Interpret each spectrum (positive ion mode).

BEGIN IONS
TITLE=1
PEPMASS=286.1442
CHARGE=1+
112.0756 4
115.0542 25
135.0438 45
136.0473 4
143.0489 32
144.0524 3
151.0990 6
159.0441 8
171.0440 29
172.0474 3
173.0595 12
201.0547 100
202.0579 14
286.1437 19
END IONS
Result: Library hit: Piperine; C17H19NO3; [M+H]+; O=C(C=CC=Cc1ccc2c(c1)OCO2)N1CCCCC1. RT 362 s.
Fragment ions: m/z 112.0756 C6H10NO+ loss of C11H10O2 | m/z 115.0542 C9H7+ loss of C8H13NO3 | m/z 135.0438 C8H7O2+ loss of C9H13NO | m/z 143.0489 C10H7O+ loss of C7H13NO2 | m/z 159.0441 C10H7O2+ loss of C7H13NO | m/z 171.0440 C11H7O2+ loss of C6H13NO | m/z 173.0595 C11H9O2+ loss of C6H11NO | m/z 201.0547 C12H9O3+ loss of C5H11N | m/z 286.1437 C17H20NO3+ (precursor)

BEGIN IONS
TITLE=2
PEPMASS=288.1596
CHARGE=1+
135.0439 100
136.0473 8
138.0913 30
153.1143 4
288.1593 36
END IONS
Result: Putatively Piperanine (C17H21NO3, [M+H]+): O=C(C=CCCc1ccc2c(c1)OCO2)N1CCCCC1. RT 357 s.
Fragment ions: m/z 135.0439 C8H7O2+ methylenedioxybenzyl or methoxybenzoyl | m/z 138.0913 C8H12NO+ loss of C9H10O2 | m/z 288.1593 C17H22NO3+ (precursor)

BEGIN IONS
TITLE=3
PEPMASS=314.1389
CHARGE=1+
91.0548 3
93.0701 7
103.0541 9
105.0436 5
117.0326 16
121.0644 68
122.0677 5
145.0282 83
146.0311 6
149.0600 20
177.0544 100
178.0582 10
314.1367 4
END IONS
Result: [M+H]+ of feruloyltyramine (C18H19NO4); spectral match. COc1cc(C=CC(=O)NCCc2ccc(O)cc2)ccc1O. RT 256 s.
Fragment ions: m/z 91.0548 C7H7+ benzyl/tropylium | m/z 93.0701 C7H9+ | m/z 103.0541 C8H7+ | m/z 117.0326 C8H5O+ loss of C10H15NO3 | m/z 121.0644 C8H9O+ loss of C10H11NO3 | m/z 145.0282 C9H5O2+ loss of C9H15NO2 | m/z 149.0600 C9H9O2+ loss of C9H11NO2 | m/z 177.0544 C10H9O3+ feruloyl acylium | m/z 314.1367 C18H20NO4+ (precursor)

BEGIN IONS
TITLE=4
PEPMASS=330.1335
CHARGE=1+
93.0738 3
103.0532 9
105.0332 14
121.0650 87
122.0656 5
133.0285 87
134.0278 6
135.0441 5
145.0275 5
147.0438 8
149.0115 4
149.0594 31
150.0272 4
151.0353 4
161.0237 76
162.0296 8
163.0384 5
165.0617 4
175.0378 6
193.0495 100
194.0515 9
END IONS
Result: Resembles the [M+H]+ spectrum of feruloyltyramine (COc1cc(C=CC(=O)NCCc2ccc(O)cc2)ccc1O, m/z 314.1387); the precursor differs by +O. Ion C18H20NO5+, neutral C18H19NO5. Most simply an extra oxygen (hydroxylated or oxidized form), position undetermined. The link is tentative. RT 247 s.
Fragment ions: m/z 105.0332 C7H5O+ | m/z 121.0650 C8H9O+ | m/z 133.0285 C8H5O2+ loss of C10H15NO3 | m/z 135.0441 C8H7O2+ loss of C10H13NO3 | m/z 145.0275 C9H5O2+ loss of C9H15NO3 | m/z 149.0594 C9H9O2+ loss of C9H11NO3 | m/z 161.0237 C9H5O3+ loss of C9H15NO2 | m/z 163.0384 C9H7O3+ loss of C9H13NO2 | m/z 193.0495 C10H9O4+ loss of C8H11NO

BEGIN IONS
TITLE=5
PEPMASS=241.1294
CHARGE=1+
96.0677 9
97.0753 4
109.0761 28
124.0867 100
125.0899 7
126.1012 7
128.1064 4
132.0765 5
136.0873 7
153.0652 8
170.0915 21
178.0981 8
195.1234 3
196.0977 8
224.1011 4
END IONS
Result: Likely formula C10H16N4O3 ([M+H]+, ion C10H17N4O3+). RT 15 s.
Possible structures for C10H16N4O3 [M+H]+ (probability): Balenine, Cn1cnc(CC(NC(=O)CCN)C(=O)O)c1 0.11 | Anserine, Cn1cncc1CC(NC(=O)CCN)C(=O)O 0.05 | other 0.84
Fragment ions: m/z 97.0753 C5H9N2+ loss of C5H8N2O3 | m/z 109.0761 C6H9N2+ loss of C4H8N2O3 | m/z 124.0867 C6H10N3+ loss of C4H7NO3 | m/z 132.0765 C4H10N3O2+ loss of C6H7NO | m/z 136.0873 C7H10N3+ loss of C3H7NO3 | m/z 153.0652 C7H9N2O2+ loss of C3H8N2O | m/z 170.0915 C7H12N3O2+ loss of C3H5NO | m/z 178.0981 C9H12N3O+ loss of CH5NO2

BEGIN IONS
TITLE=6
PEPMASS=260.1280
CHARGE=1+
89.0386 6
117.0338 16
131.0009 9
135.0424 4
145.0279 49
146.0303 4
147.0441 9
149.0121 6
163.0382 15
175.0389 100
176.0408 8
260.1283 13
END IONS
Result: Level 2: Ilepcimide | C15H17NO3 | [M+H]+ | O=C(C=Cc1ccc2c(c1)OCO2)N1CCCCC1. RT 333 s.
Fragment ions: m/z 89.0386 C7H5+ loss of C8H13NO3 | m/z 117.0338 C8H5O+ loss of C7H13NO2 | m/z 145.0279 C9H5O2+ loss of C6H13NO | m/z 147.0441 C9H7O2+ coumaroyl acylium | m/z 163.0382 C9H7O3+ caffeoyl acylium | m/z 175.0389 C10H7O3+ loss of C5H11N | m/z 260.1283 C15H18NO3+ (precursor)

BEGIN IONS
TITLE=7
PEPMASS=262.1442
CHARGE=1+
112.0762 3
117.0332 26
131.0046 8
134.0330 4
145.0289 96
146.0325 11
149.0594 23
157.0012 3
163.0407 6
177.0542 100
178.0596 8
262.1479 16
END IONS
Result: The ion is C15H20NO3+. RT 277 s.
Fragment ions: m/z 117.0332 C8H5O+ loss of C7H15NO2 | m/z 145.0289 C9H5O2+ loss of C6H15NO | m/z 149.0594 C9H9O2+ loss of C6H11NO | m/z 177.0542 C10H9O3+ loss of C5H11N

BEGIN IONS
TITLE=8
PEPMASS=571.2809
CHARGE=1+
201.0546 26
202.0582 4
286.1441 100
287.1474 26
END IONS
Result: The ion is C34H39N2O6+. Likely class: Benzodioxoles. RT 363 s.
Fragment ions: m/z 201.0546 C12H9O3+ | m/z 286.1441 C17H20NO3+

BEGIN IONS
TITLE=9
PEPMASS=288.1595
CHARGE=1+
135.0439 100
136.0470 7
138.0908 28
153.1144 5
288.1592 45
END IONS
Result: [M+H]+ of Piperanine (C17H21NO3); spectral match. O=C(C=CCCc1ccc2c(c1)OCO2)N1CCCCC1. RT 355 s.
Fragment ions: m/z 135.0439 C8H7O2+ methylenedioxybenzyl or methoxybenzoyl | m/z 138.0908 C8H12NO+ loss of C9H10O2 | m/z 288.1592 C17H22NO3+ (precursor)

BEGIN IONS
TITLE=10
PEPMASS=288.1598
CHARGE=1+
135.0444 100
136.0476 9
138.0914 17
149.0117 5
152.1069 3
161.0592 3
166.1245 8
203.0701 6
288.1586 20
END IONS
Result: Neutral formula C17H21NO3 ([M+H]+); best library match Piperanine, SMILES O=C(C=CCCc1ccc2c(c1)OCO2)N1CCCCC1. RT 354 s.
Fragment ions: m/z 135.0444 C8H7O2+ methylenedioxybenzyl or methoxybenzoyl | m/z 138.0914 C8H12NO+ loss of C9H10O2 | m/z 152.1069 C9H14NO+ loss of C8H8O2 | m/z 161.0592 C10H9O2+ loss of C7H13NO | m/z 288.1586 C17H22NO3+ (precursor)

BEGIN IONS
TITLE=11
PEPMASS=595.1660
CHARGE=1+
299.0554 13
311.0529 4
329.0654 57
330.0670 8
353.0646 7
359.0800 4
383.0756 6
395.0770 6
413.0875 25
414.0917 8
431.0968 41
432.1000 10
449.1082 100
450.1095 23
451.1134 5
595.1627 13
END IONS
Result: The ion is C27H31O15+. RT 215 s.
Fragment ions: m/z 299.0554 C16H11O6+ | m/z 329.0654 C17H13O7+ | m/z 353.0646 C19H13O7+ | m/z 383.0756 C20H15O8+ | m/z 413.0875 C21H17O9+ loss of C6H14O6 | m/z 431.0968 C21H19O10+ loss of C6H12O5 | m/z 449.1082 C21H21O11+ loss of C6H10O4 | m/z 595.1627 C27H31O15+ (precursor)

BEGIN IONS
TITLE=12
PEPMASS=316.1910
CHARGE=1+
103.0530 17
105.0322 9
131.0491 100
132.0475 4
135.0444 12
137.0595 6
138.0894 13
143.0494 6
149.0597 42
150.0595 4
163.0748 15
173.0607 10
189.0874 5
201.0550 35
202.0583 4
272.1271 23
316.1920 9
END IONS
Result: The ion is C19H26NO3+. RT 344 s.
Fragment ions: m/z 131.0491 C9H7O+ loss of C10H19NO2 | m/z 135.0444 C8H7O2+ loss of C11H19NO | m/z 137.0595 C8H9O2+ loss of C11H17NO | m/z 143.0494 C10H7O+ loss of C9H19NO2 | m/z 149.0597 C9H9O2+ loss of C10H17NO | m/z 163.0748 C10H11O2+ loss of C9H15NO | m/z 173.0607 C11H9O2+ loss of C8H17NO | m/z 201.0550 C12H9O3+ loss of C7H17N | m/z 272.1271 C16H18NO3+ loss of C3H8 | m/z 316.1920 C19H26NO3+ (precursor)

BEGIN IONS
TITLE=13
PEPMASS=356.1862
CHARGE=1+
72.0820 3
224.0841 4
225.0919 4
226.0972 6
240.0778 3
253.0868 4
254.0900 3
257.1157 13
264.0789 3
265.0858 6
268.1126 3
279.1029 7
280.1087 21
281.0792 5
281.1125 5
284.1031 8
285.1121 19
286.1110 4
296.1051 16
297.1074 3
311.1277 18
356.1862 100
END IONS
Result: The ion is C21H26NO4+. RT 200 s.
Fragment ions: m/z 224.0841 C15H12O2+• | m/z 225.0919 C15H13O2+ loss of C6H13NO2 | m/z 240.0778 C15H12O3+• | m/z 253.0868 C16H13O3+ loss of C5H13NO | m/z 268.1126 C20H14N+ loss of CH12O4 | m/z 280.1087 C18H16O3+• | m/z 285.1121 C17H17O4+ loss of C4H9N | m/z 296.1051 C18H16O4+• | m/z 311.1277 C19H19O4+ loss of C2H7N | m/z 356.1862 C21H26NO4+ (precursor)

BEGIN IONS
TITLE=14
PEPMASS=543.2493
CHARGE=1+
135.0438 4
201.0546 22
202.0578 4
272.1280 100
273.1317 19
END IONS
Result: The ion is C32H35N2O6+. RT 337 s.
Fragment ions: m/z 135.0438 C8H7O2+ | m/z 201.0546 C12H9O3+ | m/z 272.1280 C16H18NO3+

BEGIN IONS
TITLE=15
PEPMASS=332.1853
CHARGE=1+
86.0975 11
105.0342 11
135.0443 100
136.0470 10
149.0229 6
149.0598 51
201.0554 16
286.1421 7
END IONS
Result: The ion is C19H26NO4+. RT 348 s.
Fragment ions: m/z 105.0342 C7H5O+ | m/z 135.0443 C8H7O2+ loss of C11H19NO2 | m/z 149.0229 C8H5O3+ loss of C11H21NO | m/z 149.0598 C9H9O2+ loss of C10H17NO2 | m/z 201.0554 C12H9O3+ loss of C7H17NO

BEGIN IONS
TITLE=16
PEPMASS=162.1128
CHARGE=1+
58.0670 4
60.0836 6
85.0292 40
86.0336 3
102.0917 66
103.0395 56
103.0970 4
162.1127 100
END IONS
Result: The ion is C7H16NO3+. RT 17 s.
Fragment ions: m/z 85.0292 C4H5O2+ loss of C3H11NO | m/z 102.0917 C5H12NO+ loss of C2H4O2 | m/z 103.0395 C4H7O3+ loss of C3H9N | m/z 162.1127 C7H16NO3+ (precursor)

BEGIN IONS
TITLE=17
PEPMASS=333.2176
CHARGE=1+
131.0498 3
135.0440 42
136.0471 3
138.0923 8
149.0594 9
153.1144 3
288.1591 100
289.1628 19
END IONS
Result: Tentative composition C19H29N2O3+. RT 359 s.
Fragment ions: m/z 135.0440 C8H7O2+ loss of C11H22N2O | m/z 138.0923 C8H12NO+ loss of C11H17NO2 | m/z 149.0594 C9H9O2+ loss of C10H20N2O | m/z 288.1591 C17H22NO3+ loss of C2H7N

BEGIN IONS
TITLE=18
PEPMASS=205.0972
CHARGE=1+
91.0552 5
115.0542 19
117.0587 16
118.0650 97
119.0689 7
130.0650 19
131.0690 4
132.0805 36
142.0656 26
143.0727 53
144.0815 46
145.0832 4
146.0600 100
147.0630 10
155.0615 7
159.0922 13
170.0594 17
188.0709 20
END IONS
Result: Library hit: Tryptophan; C11H12N2O2; [M+H]+; c1cccc2c(CC(N)C(=O)O)c[nH]c12. RT 50 s.
Fragment ions: m/z 91.0552 C7H7+ loss of C4H6N2O2 | m/z 115.0542 C9H7+ loss of C2H6N2O2 | m/z 118.0650 C8H8N+ loss of C3H5NO2 | m/z 130.0650 C9H8N+ indolylmethyl (quinolinium) | m/z 132.0805 C9H10N+ loss of C2H3NO2 | m/z 142.0656 C10H8N+ loss of CH5NO2 | m/z 143.0727 C10H9N+• | m/z 144.0815 C10H10N+ loss of CH3NO2 | m/z 146.0600 C9H8NO+ loss of C2H5NO | m/z 159.0922 C10H11N2+ tryptophan immonium | m/z 170.0594 C11H8NO+ loss of H2O + NH3 | m/z 188.0709 C11H10NO2+ loss of NH3

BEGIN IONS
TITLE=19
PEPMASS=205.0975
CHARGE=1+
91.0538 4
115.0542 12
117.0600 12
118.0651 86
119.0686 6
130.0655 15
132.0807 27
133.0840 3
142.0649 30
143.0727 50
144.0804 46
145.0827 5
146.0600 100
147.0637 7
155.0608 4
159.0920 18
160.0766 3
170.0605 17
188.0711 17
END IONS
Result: Neutral formula C11H12N2O2 ([M+H]+); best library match Tryptophan, SMILES c1cccc2[nH]cc(CC(N)C(=O)O)c12. RT 52 s.
Fragment ions: m/z 91.0538 C7H7+ loss of C4H6N2O2 | m/z 115.0542 C9H7+ loss of C2H6N2O2 | m/z 118.0651 C8H8N+ loss of C3H5NO2 | m/z 130.0655 C9H8N+ indolylmethyl (quinolinium) | m/z 132.0807 C9H10N+ loss of C2H3NO2 | m/z 142.0649 C10H8N+ loss of CH5NO2 | m/z 143.0727 C10H9N+• | m/z 144.0804 C10H10N+ loss of CH3NO2 | m/z 146.0600 C9H8NO+ loss of C2H5NO | m/z 159.0920 C10H11N2+ tryptophan immonium | m/z 170.0605 C11H8NO+ loss of H2O + NH3 | m/z 188.0711 C11H10NO2+ loss of NH3

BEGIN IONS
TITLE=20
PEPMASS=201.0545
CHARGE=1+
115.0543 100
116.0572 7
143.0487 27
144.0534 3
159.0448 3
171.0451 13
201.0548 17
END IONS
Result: The ion is C12H9O3+. RT 364 s.
Possible structures (probability): Piperic Acid, O=C(O)C=CC=Cc1ccc2c(c1)OCO2 as [M+H-H2O]+ 0.30 | 4-(1,3-benzodioxol-5-ylmethylidene)cyclobut-2-en-1-one, O=C1C=CC1=Cc1ccc2c(c1)OCO2 as [M+H]+ 0.03 | other 0.67
Fragment ions: m/z 115.0543 C9H7+ loss of C3H2O3 | m/z 143.0487 C10H7O+ loss of C2H2O2 | m/z 201.0548 C12H9O3+ (precursor)

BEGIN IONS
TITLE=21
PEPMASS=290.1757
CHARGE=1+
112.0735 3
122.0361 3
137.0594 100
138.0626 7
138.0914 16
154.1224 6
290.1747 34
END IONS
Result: The ion is C17H24NO3+. RT 310 s.
Fragment ions: m/z 137.0594 C8H9O2+ loss of C9H15NO | m/z 138.0914 C8H12NO+ loss of C9H12O2 | m/z 154.1224 C9H16NO+ loss of C8H8O2 | m/z 290.1747 C17H24NO3+ (precursor)

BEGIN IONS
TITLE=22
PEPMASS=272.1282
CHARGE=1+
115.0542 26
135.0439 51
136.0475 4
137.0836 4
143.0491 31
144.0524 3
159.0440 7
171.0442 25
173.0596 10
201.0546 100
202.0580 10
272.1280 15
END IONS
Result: C16H17NO3, seen as [M+H]+. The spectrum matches Piperyline, O=C(C=CC=Cc1ccc2c(c1)OCO2)N1CCCC1 (MSI level 2). RT 334 s.
Fragment ions: m/z 115.0542 C9H7+ loss of C7H11NO3 | m/z 135.0439 C8H7O2+ loss of C8H11NO | m/z 143.0491 C10H7O+ loss of C6H11NO2 | m/z 159.0440 C10H7O2+ loss of C6H11NO | m/z 171.0442 C11H7O2+ loss of C5H11NO | m/z 173.0596 C11H9O2+ loss of C5H9NO | m/z 201.0546 C12H9O3+ loss of C4H9N | m/z 272.1280 C16H18NO3+ (precursor)

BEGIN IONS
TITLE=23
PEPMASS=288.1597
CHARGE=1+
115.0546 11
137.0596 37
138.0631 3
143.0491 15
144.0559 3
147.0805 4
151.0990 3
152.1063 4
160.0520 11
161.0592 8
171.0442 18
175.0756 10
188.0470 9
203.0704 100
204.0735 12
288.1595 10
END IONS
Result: The ion is C17H22NO3+. RT 320 s.
Fragment ions: m/z 115.0546 C9H7+ loss of C8H15NO3 | m/z 137.0596 C8H9O2+ loss of C9H13NO | m/z 143.0491 C10H7O+ loss of C7H15NO2 | m/z 152.1063 C9H14NO+ loss of C8H8O2 | m/z 160.0520 C10H8O2+• | m/z 161.0592 C10H9O2+ loss of C7H13NO | m/z 171.0442 C11H7O2+ loss of C6H15NO | m/z 175.0756 C11H11O2+ loss of C6H11NO | m/z 203.0704 C12H11O3+ loss of C5H11N | m/z 288.1595 C17H22NO3+ (precursor)

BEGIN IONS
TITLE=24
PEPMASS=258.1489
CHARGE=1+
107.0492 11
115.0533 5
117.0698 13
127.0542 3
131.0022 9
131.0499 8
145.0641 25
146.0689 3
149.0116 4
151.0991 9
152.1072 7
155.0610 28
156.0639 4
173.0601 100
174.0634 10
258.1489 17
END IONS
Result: The ion is C16H20NO2+. RT 313 s.
Fragment ions: m/z 107.0492 C7H7O+ loss of C9H13NO | m/z 115.0533 C9H7+ loss of C7H13NO2 | m/z 117.0698 C9H9+ loss of C7H11NO2 | m/z 131.0499 C9H7O+ loss of C7H13NO | m/z 145.0641 C10H9O+ loss of C6H11NO | m/z 152.1072 C9H14NO+ loss of C7H6O | m/z 173.0601 C11H9O2+ loss of C5H11N | m/z 258.1489 C16H20NO2+ (precursor)

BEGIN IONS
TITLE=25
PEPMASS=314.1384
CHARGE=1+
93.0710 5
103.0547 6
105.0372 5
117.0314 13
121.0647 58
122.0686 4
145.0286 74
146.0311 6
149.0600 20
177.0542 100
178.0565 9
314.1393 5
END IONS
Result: C18H19NO4, seen as [M+H]+. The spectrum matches feruloyltyramine, C(Cc1ccc(O)cc1)NC(=O)C=Cc1ccc(O)c(OC)c1 (MSI level 2). RT 255 s.
Fragment ions: m/z 103.0547 C8H7+ | m/z 121.0647 C8H9O+ loss of C10H11NO3 | m/z 145.0286 C9H5O2+ loss of C9H15NO2 | m/z 149.0600 C9H9O2+ loss of C9H11NO2 | m/z 177.0542 C10H9O3+ feruloyl acylium | m/z 314.1393 C18H20NO4+ (precursor)

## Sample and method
Source given for the study: food metagenome
MS platform: maXis
This injection: method: C18 RP-UHPLC, positive mode, Bruker maXis Impact; material: unidentified red meat, same type as previous sample; setting: food; extract: ethanol; food type: Mouse
Project: GFOP - Food subset - Ion Identity Networking
Tags: GFOP, Food, FoodOmics, untargeted metabolomics
